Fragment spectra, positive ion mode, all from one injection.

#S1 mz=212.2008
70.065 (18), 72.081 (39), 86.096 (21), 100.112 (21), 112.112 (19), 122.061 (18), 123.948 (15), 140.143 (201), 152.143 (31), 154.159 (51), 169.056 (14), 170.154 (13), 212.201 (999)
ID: Composition C13H26NO+; not identified further. Confidence 0.99. Elutes at 5.1 min. Energy setting: 21.
Peak formulas, by exact mass: 212.201: C13H26NO+ precursor; 170.154: C10H20NO+ loss of C3H6; 154.159: C10H20N+ loss of C3H6O; 152.143: C10H18N+ loss of C3H8O; 140.143: C9H18N+ loss of C4H8O; 112.112: C7H14N+ loss of C6H12O; 100.112: C6H14N+ loss of C7H12O; 86.096: C5H12N+ loss of C8H14O; 72.081: C4H10N+ loss of C9H16O; 70.065: C4H8N+ loss of C9H18O

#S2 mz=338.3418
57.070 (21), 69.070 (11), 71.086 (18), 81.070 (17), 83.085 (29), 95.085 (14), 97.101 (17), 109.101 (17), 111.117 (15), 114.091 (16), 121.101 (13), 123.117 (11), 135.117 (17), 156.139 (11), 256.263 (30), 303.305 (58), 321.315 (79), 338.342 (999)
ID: Composition C22H44NO+; not identified further. Likely class: Fatty Acyls. Confidence 1.00. Elutes at 5.1 min. Energy setting: 21.
Peak formulas, by exact mass: 338.342: C22H44NO+ precursor; 321.315: C22H41O+ loss of NH3; 303.305: C22H39+ loss of H2O + NH3; 256.263: C16H34NO+ loss of C6H10; 156.139: C9H18NO+ loss of C13H26; 135.117: C10H15+; 123.117: C9H15+; 121.101: C9H13+; 114.091: C6H12NO+; 111.117: C8H15+; 109.101: C8H13+; 97.101: C7H13+; 95.085: C7H11+; 83.085: C6H11+; 81.070: C6H9+; 71.086: C5H11+; 69.070: C5H9+; 57.070: C4H9+

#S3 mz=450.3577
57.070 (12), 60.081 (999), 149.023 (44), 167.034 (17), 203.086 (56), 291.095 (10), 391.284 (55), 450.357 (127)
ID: Composition C27H48NO4+; not identified further. Confidence 0.97. Elutes at 5.1 min. Energy setting: 21.
Peak formulas, by exact mass: 450.357: C27H48NO4+ precursor; 391.284: C24H39O4+ loss of C3H9N; 149.023: C8H5O3+; 60.081: C3H10N+

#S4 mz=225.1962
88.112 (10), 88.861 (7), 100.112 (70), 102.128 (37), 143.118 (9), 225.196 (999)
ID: Dicyclohexylurea, O=C(NC1CCCCC1)NC1CCCCC1; C13H24N2O, [M+H]+. No standard was run. Likely class: Organic carbonic acids and derivatives. Confidence 0.92. Elutes at 5.0 min. Energy setting: 21.
Possible structures for C13H24N2O [M+H]+ (probability): 92% Dicyclohexylurea, O=C(NC1CCCCC1)NC1CCCCC1; 8% something else
Peak formulas, by exact mass: 225.196: C13H25N2O+ precursor; 143.118: C7H15N2O+ (*NC(=O)NC1CCCCC1); 102.128: C6H16N+ loss of C7H9NO; 100.112: C6H14N+ (*NC1CCCCC1); 88.112: C5H14N+ loss of C8H11NO

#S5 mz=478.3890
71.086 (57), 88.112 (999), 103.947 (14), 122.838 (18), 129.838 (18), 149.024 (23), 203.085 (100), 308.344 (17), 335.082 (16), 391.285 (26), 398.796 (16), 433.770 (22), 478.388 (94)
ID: Best ion formula, uncertain: C29H52NO4+. Confidence 0.78. Elutes at 5.1 min. Energy setting: 21.
Peak formulas, by exact mass: 478.388: C29H52NO4+ precursor; 88.112: C5H14N+; 71.086: C5H11+

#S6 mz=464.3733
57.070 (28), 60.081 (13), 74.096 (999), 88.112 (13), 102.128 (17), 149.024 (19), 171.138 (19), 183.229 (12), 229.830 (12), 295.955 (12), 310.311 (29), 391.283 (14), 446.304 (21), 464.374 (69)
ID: Best ion formula, uncertain: C28H50NO4+. Confidence 0.78. Elutes at 5.1 min. Energy setting: 21.
Peak formulas, by exact mass: 464.374: C28H50NO4+ precursor; 74.096: C4H12N+

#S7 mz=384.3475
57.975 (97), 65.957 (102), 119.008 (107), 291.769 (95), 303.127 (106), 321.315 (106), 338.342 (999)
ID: Composition C23H46NO3+; not identified further. Confidence 0.94. Elutes at 5.1 min. Energy setting: 21.
Peak formulas, by exact mass: 338.342: C22H44NO+ loss of CH2O2; 321.315: C22H41O+ loss of CH5NO2

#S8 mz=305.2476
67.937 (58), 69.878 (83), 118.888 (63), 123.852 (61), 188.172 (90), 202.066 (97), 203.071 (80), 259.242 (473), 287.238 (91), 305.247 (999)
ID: Composition C20H33O2+; not identified further. Confidence 0.98. Elutes at 5.1 min. Energy setting: 21.
Possible structures for C20H32O2 [M+H]+ (probability): 20% CCC1(C)CCC2(C)C(CCC3C4(C)CCCC32OC4=O)C1; 10% 8-Abietenic acid, CC(C)C1CCC2=C(CCC3C(C)(C(=O)O)CCCC23C)C1; 5% 8(14)-Abietenic acid, CC(C)C1C=C2CCC3C(C)(C(=O)O)CCCC3(C)C2CC1; 65% something else
Peak formulas, by exact mass: 305.247: C20H33O2+ precursor; 287.238: C20H31O+ loss of H2O; 259.242: C19H31+ loss of CH2O2

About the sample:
Organism or sample type: Homo sapiens; human cytomegalovirus
Acquired on: Thermo Orbitrap Exploris 240
Run details: strain: primary human foreskin fibroblasts (HFF); method: positive mode, reversed phase C18; treatment: HCMV infection with vehicle (water); time: 72 hours post infection; material: cultured primary fibroblast cells; sample source: Primary human fibroblast cells (HFF)
Data set: Measuring PC lipids in HCMV infected fibroblasts treated with phosphonoacetic acid (PAA).
